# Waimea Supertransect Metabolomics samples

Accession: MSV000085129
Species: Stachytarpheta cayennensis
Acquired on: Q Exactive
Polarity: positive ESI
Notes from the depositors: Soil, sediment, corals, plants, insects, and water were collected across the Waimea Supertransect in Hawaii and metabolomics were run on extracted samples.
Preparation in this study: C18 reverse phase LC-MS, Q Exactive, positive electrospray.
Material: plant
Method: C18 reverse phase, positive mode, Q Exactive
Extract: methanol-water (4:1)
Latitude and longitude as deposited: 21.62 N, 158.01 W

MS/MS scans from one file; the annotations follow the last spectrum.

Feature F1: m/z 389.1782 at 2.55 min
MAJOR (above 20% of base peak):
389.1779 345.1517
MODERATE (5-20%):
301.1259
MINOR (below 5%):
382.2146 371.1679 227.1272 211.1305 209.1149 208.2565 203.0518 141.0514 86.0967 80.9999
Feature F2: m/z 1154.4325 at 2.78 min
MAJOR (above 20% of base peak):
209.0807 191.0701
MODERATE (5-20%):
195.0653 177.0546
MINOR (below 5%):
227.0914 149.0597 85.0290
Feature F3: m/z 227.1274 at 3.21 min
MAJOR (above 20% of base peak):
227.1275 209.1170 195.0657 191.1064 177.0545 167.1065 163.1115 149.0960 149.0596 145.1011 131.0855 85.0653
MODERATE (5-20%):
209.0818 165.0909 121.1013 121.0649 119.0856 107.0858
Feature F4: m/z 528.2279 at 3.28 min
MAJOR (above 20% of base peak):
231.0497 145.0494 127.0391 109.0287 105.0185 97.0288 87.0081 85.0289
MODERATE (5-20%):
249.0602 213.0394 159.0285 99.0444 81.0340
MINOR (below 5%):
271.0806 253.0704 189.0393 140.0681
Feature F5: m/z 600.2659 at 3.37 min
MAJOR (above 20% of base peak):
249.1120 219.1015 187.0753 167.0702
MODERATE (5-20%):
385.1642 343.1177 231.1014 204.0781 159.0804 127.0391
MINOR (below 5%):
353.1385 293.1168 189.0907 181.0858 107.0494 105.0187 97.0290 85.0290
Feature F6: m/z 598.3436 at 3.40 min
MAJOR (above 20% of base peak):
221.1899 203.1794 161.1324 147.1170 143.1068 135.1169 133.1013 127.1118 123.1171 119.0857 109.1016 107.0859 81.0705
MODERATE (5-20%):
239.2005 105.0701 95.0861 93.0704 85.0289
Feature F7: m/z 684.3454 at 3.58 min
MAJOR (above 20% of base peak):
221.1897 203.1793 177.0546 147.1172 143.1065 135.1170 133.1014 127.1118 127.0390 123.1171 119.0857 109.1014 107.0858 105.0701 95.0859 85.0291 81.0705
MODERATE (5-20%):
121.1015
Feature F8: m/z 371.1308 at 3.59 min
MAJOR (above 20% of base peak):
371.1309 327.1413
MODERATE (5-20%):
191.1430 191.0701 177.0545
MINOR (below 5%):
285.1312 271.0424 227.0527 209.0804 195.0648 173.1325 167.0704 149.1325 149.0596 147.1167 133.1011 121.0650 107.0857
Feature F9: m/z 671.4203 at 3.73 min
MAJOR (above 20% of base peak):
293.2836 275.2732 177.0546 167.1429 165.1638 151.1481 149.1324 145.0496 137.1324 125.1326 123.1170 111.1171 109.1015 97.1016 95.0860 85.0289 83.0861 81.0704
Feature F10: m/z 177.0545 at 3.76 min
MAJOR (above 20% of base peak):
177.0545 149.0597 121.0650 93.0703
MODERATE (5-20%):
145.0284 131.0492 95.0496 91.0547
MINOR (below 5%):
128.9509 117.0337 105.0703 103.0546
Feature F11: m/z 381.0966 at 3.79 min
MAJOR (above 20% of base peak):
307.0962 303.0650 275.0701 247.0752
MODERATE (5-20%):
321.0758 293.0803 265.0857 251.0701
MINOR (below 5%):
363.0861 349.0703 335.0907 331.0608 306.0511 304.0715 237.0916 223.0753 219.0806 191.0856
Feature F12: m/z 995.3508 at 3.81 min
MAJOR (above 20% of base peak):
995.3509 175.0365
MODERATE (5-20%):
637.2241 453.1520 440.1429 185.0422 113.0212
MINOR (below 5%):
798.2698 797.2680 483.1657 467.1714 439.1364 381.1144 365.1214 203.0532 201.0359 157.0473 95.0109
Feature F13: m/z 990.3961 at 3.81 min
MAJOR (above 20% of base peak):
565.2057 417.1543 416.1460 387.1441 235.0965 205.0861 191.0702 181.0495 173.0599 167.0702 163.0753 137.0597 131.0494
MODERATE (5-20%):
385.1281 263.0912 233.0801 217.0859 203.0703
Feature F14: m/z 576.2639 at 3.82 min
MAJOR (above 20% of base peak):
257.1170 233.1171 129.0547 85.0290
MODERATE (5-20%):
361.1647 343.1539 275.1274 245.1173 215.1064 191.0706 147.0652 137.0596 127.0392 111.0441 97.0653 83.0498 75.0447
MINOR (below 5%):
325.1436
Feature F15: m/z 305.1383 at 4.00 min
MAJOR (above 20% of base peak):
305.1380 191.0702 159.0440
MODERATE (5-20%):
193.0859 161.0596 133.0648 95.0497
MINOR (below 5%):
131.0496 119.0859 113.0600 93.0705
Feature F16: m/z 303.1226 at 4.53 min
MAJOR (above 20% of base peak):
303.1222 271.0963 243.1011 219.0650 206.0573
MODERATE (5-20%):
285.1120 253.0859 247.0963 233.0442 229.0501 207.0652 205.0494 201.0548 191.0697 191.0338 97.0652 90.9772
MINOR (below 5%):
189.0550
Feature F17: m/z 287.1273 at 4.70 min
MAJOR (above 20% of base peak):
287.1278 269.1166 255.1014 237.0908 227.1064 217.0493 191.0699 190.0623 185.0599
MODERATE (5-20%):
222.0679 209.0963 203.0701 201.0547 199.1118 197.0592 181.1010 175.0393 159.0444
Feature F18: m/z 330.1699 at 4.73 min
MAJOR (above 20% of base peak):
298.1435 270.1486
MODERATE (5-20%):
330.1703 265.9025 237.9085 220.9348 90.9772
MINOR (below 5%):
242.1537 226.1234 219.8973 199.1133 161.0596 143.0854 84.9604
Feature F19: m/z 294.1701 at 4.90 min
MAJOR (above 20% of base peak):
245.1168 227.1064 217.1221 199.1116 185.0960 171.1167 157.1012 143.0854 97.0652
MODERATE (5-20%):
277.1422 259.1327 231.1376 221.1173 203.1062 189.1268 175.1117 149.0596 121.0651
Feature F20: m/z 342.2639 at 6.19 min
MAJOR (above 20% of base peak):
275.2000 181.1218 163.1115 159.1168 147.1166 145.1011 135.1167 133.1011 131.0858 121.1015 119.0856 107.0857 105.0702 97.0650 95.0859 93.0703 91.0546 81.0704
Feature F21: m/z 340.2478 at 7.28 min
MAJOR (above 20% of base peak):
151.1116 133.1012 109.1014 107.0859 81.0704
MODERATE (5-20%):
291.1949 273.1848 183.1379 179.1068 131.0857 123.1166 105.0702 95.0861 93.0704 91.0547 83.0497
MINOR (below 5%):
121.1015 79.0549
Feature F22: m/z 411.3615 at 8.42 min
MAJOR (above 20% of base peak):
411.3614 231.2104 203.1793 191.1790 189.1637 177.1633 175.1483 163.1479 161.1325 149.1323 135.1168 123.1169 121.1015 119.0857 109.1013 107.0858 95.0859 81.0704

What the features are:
F1 (389.1782): Ion C16H30NaO9+, likely [M+Na]+ of C16H30O9; structure open.
Peaks: 209.1149: C10H18NaO3+ | 211.1305: C10H20NaO3+ | 227.1272: C12H19O4+ | 301.1259: C12H22NaO7+ (C4H8O2 lost) | 345.1517: C14H26NaO8+ (C2H4O lost) | 371.1679: C16H28NaO8+ (H2O lost) | 389.1779: precursor
F2 (1154.4325): Unknown.
F3 (227.1274): Tentative: 12-hydroxyjasmonic acid (C12H18O4, [M+H]+), O=C(O)CC1CCC(=O)C1CC=CCCO, or a close isomer.
Peaks: 85.0653: C5H9O+ | 107.0858: C8H11+ | 119.0856: C9H11+ | 121.0649: C8H9O+ | 121.1013: C9H13+ | 131.0855: C10H11+ (C2H8O4 lost) | 145.1011: C11H13+ (CH6O4 lost) | 149.0596: C9H9O2+ (C3H10O2 lost) | 149.0960: C10H13O+ (C2H6O3 lost) | 163.1115: C11H15O+ (CH2O2 + H2O lost) | 165.0909: C10H13O2+ (C2H6O2 lost) | 167.1065: C10H15O2+ (C2H4O2 lost) | 191.1064: C12H15O2+ (2 H2O lost) | 209.1170: C12H17O3+ (H2O lost) | 227.1275: precursor
F4 (528.2279): Ion C21H38NO14+, likely [M+NH4]+ of C21H34O14; structure open.
Peaks: 81.0340: C5H5O+ | 85.0289: C4H5O2+ | 87.0081: C3H3O3+ | 97.0288: C5H5O2+ | 99.0444: C5H7O2+ | 105.0185: C3H5O4+ | 109.0287: C6H5O2+ | 127.0391: C6H7O3+ | 145.0494: C6H9O4+ | 159.0285: C6H7O5+ | 213.0394: C9H9O6+ | 231.0497: C9H11O7+ | 249.0602: C9H13O8+
F5 (600.2659): Ion C28H42NO13+, likely [M+NH4]+ of C28H38O13; structure open.
Peaks: 85.0290: C4H5O2+ | 105.0187: C3H5O4+ | 127.0391: C6H7O3+ | 159.0804: C11H11O+ | 167.0702: C9H11O3+ | 187.0753: C12H11O2+ | 219.1015: C13H15O3+ | 231.1014: C14H15O3+ | 249.1120: C14H17O4+
F6 (598.3436): Ion C27H52NO13+, likely [M+NH4]+ of C27H48O13; structure open.
Peaks: 81.0705: C6H9+ | 85.0289: C4H5O2+ | 93.0704: C7H9+ | 95.0861: C7H11+ | 105.0701: C8H9+ | 107.0859: C8H11+ | 109.1016: C8H13+ | 119.0857: C9H11+ | 123.1171: C9H15+ | 127.1118: C8H15O+ | 133.1013: C10H13+ | 135.1169: C10H15+ | 143.1068: C8H15O2+ | 147.1170: C11H15+ | 161.1324: C12H17+ | 203.1794: C15H23+ | 221.1899: C15H25O+ | 239.2005: C15H27O2+
F7 (684.3454): Ion C30H54NO16+, likely [M+NH4]+ of C30H50O16; structure open.
Peaks: 81.0705: C6H9+ | 85.0291: C4H5O2+ | 95.0859: C7H11+ | 105.0701: C8H9+ | 107.0858: C8H11+ | 109.1014: C8H13+ | 119.0857: C9H11+ | 121.1015: C9H13+ | 123.1171: C9H15+ | 127.0390: C6H7O3+ | 127.1118: C8H15O+ | 133.1014: C10H13+ | 135.1170: C10H15+ | 143.1065: C8H15O2+ | 147.1172: C11H15+ | 177.0546: C10H9O3+ | 203.1793: C15H23+ | 221.1897: C15H25O+
F8 (371.1308): Ion C15H24NaO9+, likely [M+Na]+ of C15H24O9; structure open. This ion alone may not settle the call.
Peaks: 107.0857: C8H11+ | 121.0650: C8H9O+ | 133.1011: C10H13+ | 147.1167: C11H15+ | 149.0596: C9H9O2+ | 149.1325: C11H17+ | 167.0704: C9H11O3+ | 173.1325: C13H17+ | 177.0545: C10H9O3+ | 191.0701: C11H11O3+ | 191.1430: C13H19O+ | 195.0648: C10H11O4+ | 209.0804: C11H13O4+ | 227.0527: C8H12NaO6+ | 271.0424: C9H12NaO8+ | 285.1312: C12H22NaO6+ (C3H2O3 lost) | 327.1413: C14H24NaO7+ (CO2 lost) | 371.1309: precursor
F9 (671.4203): Ion C32H63O14+, likely [M+H]+ of C32H62O14; structure open.
Peaks: 81.0704: C6H9+ | 83.0861: C6H11+ | 85.0289: C4H5O2+ | 95.0860: C7H11+ | 97.1016: C7H13+ | 109.1015: C8H13+ | 111.1171: C8H15+ | 123.1170: C9H15+ | 125.1326: C9H17+ | 137.1324: C10H17+ | 145.0496: C6H9O4+ | 149.1324: C11H17+ | 151.1481: C11H19+ | 165.1638: C12H21+ | 167.1429: C11H19O+ | 177.0546: C10H9O3+ | 275.2732: C20H35+ | 293.2836: C20H37O+
F10 (177.0545): Level 3: related to the [M+H-H2O]+ ion of Caffeic acid, O=C(O)C=Cc1ccc(O)c(O)c1, with +CH2 (+14.0157 Da). That gives C10H9O3+. The link is tentative. May be an in-source fragment of F9.
Peaks: 93.0703: C7H9+ (C3O3 lost) | 95.0496: C6H7O+ (C4H2O2 lost) | 103.0546: C8H7+ (C2H2O3 lost) | 117.0337: C8H5O+ (C2H4O2 lost) | 121.0650: C8H9O+ (C2O2 lost) | 131.0492: C9H7O+ (CH2O2 lost) | 145.0284: C9H5O2+ (CH4O lost) | 149.0597: C9H9O2+ (CO lost) | 177.0545: precursor
F11 (381.0966): Tentative composition C21H17O7+.
Peaks: 219.0806: C16H11O+ | 237.0916: C16H13O2+ | 247.0752: C17H11O2+ | 251.0701: C16H11O3+ | 265.0857: C17H13O3+ | 275.0701: C18H11O3+ | 293.0803: C18H13O4+ (C3H4O3 lost) | 303.0650: C19H11O4+ (C2H6O3 lost) | 307.0962: C19H15O4+ (C2H2O3 lost) | 321.0758: C19H13O5+ (C2H4O2 lost) | 349.0703: C20H13O6+ (CH4O lost) | 363.0861: C21H15O6+ (H2O lost)
F12 (995.3508): Ion C48H60NaO21+, likely [M+Na]+ of C48H60O21; structure open. Likely class: Lignan glycosides.
Peaks: 95.0109: C3H4NaO2+ | 113.0212: C3H6NaO3+ | 175.0365: C8H8NaO3+ | 185.0422: C6H10NaO5+ | 203.0532: C6H12NaO6+ | 365.1214: C16H22NaO8+ | 439.1364: C22H24NaO8+ | 453.1520: C23H26NaO8+ | 467.1714: C26H27O8+ | 483.1657: C26H27O9+ | 797.2680: C40H45O17+ | 995.3509: precursor
Ranked candidates for C48H60O21 [M+Na]+: 0.09 COc1cc(C(O)C(CO)Oc2c(OC)cc(C3OCC4C(c5cc(OC)c(OC(COC6OC(CO)C(O)C(O)C6O)C(O)c6ccc(O)c(OC)c6)c(OC)c5)OCC34)cc2OC)ccc1O (in silico) | 0.03 COc1cc(C(O)C(CO)Oc2c(OC)cc(C3OCC4C(c5cc(OC)c(OC(CO)C(OC6OC(CO)C(O)C(O)C6O)c6ccc(O)c(OC)c6)c(OC)c5)OCC34)cc2OC)ccc1O (in silico) | 0.88 something else
F13 (990.3961): Ion C48H64NO21+, likely [M+NH4]+ of C48H60O21; structure open. Likely class: Lignan glycosides.
Peaks: 131.0494: C9H7O+ | 137.0597: C8H9O2+ | 163.0753: C10H11O2+ | 167.0702: C9H11O3+ | 173.0599: C11H9O2+ | 181.0495: C9H9O4+ | 191.0702: C11H11O3+ | 203.0703: C12H11O3+ | 205.0861: C12H13O3+ | 217.0859: C13H13O3+ | 235.0965: C13H15O4+ | 263.0912: C14H15O5+ | 385.1281: C21H21O7+ | 387.1441: C21H23O7+ | 416.1460: C22H24O8+• | 417.1543: C22H25O8+ | 565.2057: C31H33O10+
F14 (576.2639): Ion C26H42NO13+, likely [M+NH4]+ of C26H38O13; structure open.
Peaks: 75.0447: C3H7O2+ | 83.0498: C5H7O+ | 85.0290: C4H5O2+ | 97.0653: C6H9O+ | 111.0441: C6H7O2+ | 127.0392: C6H7O3+ | 129.0547: C6H9O3+ | 137.0596: C8H9O2+ | 147.0652: C6H11O4+ | 191.0706: C11H11O3+ | 215.1064: C14H15O2+ | 233.1171: C14H17O3+ | 245.1173: C15H17O3+ | 257.1170: C16H17O3+ | 275.1274: C16H19O4+
F15 (305.1383): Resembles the [M+H]+ spectrum of mycophenolic acid (COc1c(C)c2c(c(O)c1CC=C(C)CCC(=O)O)C(=O)OC2, m/z 321.1333); the precursor differs by -O. So [M+H]+ of C17H20O5. Likely change: one oxygen fewer (a deoxy form). The scaffold is a hypothesis.
Peaks: 119.0859: C9H11+ | 131.0496: C9H7O+ | 133.0648: C9H9O+ | 159.0440: C10H7O2+ | 161.0596: C10H9O2+ | 191.0702: C11H11O3+ | 305.1380: precursor
F16 (303.1226): The ion is C17H19O5+.
Peaks: 97.0652: C6H9O+ | 189.0550: C11H9O3+ | 191.0338: C10H7O4+ | 191.0697: C11H11O3+ | 201.0548: C12H9O3+ | 205.0494: C11H9O4+ (C6H10O lost) | 206.0573: C11H10O4+• | 207.0652: C11H11O4+ (C6H8O lost) | 219.0650: C12H11O4+ (C5H8O lost) | 229.0501: C13H9O4+ (C4H10O lost) | 233.0442: C12H9O5+ (C5H10 lost) | 243.1011: C15H15O3+ (C2H4O2 lost) | 247.0963: C14H15O4+ (C3H4O lost) | 253.0859: C16H13O3+ (CH6O2 lost) | 271.0963: C16H15O4+ (CH4O lost) | 285.1120: C17H17O4+ (H2O lost) | 303.1222: precursor
F17 (287.1273): The ion is C17H19O4+.
Peaks: 159.0444: C10H7O2+ | 175.0393: C10H7O3+ | 181.1010: C14H13+ | 185.0599: C12H9O2+ | 190.0623: C11H10O3+• | 191.0699: C11H11O3+ (C6H8O lost) | 197.0592: C13H9O2+ (C4H10O2 lost) | 199.1118: C14H15O+ (C3H4O3 lost) | 201.0547: C12H9O3+ (C5H10O lost) | 203.0701: C12H11O3+ (C5H8O lost) | 209.0963: C15H13O+ (C2H6O3 lost) | 217.0493: C12H9O4+ (C5H10 lost) | 227.1064: C15H15O2+ (C2H4O2 lost) | 237.0908: C16H13O2+ (CH6O2 lost) | 255.1014: C16H15O3+ (CH4O lost) | 269.1166: C17H17O3+ (H2O lost) | 287.1278: precursor
F18 (330.1699): The ion is C19H24NO4+.
Peaks: 270.1486: C17H20NO2+ (C2H4O2 lost) | 298.1435: C18H20NO3+ (CH4O lost) | 330.1703: precursor
F19 (294.1701): The ion is C16H24NO4+. Likely class: Prenol lipids.
Peaks: 97.0652: C6H9O+ | 121.0651: C8H9O+ | 143.0854: C11H11+ | 149.0596: C9H9O2+ | 157.1012: C12H13+ | 171.1167: C13H15+ | 175.1117: C12H15O+ | 185.0960: C13H13O+ | 189.1268: C13H17O+ | 199.1116: C14H15O+ (C2H9NO3 lost) | 203.1062: C13H15O2+ (C3H9NO2 lost) | 217.1221: C14H17O2+ (C2H7NO2 lost) | 221.1173: C13H17O3+ (C3H7NO lost) | 227.1064: C15H15O2+ (CH9NO2 lost) | 231.1376: C15H19O2+ (CH5NO2 lost) | 245.1168: C15H17O3+ (CH7NO lost) | 259.1327: C16H19O3+ (H2O + NH3 lost)
F20 (342.2639): Ion C19H36NO4+, likely [M+NH4]+ of C19H32O4; structure open.
Peaks: 81.0704: C6H9+ | 91.0546: C7H7+ | 93.0703: C7H9+ | 95.0859: C7H11+ | 97.0650: C6H9O+ | 105.0702: C8H9+ | 107.0857: C8H11+ | 119.0856: C9H11+ | 121.1015: C9H13+ | 131.0858: C10H11+ | 133.1011: C10H13+ | 135.1167: C10H15+ | 145.1011: C11H13+ | 147.1166: C11H15+ | 159.1168: C12H15+ | 163.1115: C11H15O+ | 181.1218: C11H17O2+ | 275.2000: C18H27O2+ (CH9NO2 lost)
F21 (340.2478): The ion is C19H34NO4+.
Peaks: 79.0549: C6H7+ | 81.0704: C6H9+ | 83.0497: C5H7O+ | 91.0547: C7H7+ | 93.0704: C7H9+ | 95.0861: C7H11+ | 105.0702: C8H9+ | 107.0859: C8H11+ | 109.1014: C8H13+ | 121.1015: C9H13+ | 123.1166: C9H15+ | 131.0857: C10H11+ | 133.1012: C10H13+ | 151.1116: C10H15O+ | 179.1068: C11H15O2+ | 183.1379: C11H19O2+ | 273.1848: C18H25O2+ (CH9NO2 lost) | 291.1949: C18H27O3+ (CH7NO lost)
F22 (411.3615): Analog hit: Katonic acid methyl ester | COC(=O)C1(C)CCC2(C)CCC3(C)C(=CCC4C5(C)CCC(O)C(C)(C)C5CCC43C)C2C1 | [M+H-H2O]+ | delta -42.0106 | -C2H2O. Ion formula C29H47O+. The link is tentative.
Peaks: 81.0704: C6H9+ | 95.0859: C7H11+ | 107.0858: C8H11+ | 109.1013: C8H13+ | 119.0857: C9H11+ | 121.1015: C9H13+ | 123.1169: C9H15+ | 135.1168: C10H15+ | 149.1323: C11H17+ | 161.1325: C12H17+ | 163.1479: C12H19+ | 175.1483: C13H19+ | 177.1633: C13H21+ | 189.1637: C14H21+ | 191.1790: C14H23+ | 203.1793: C15H23+ | 231.2104: C17H27+ | 411.3614: precursor
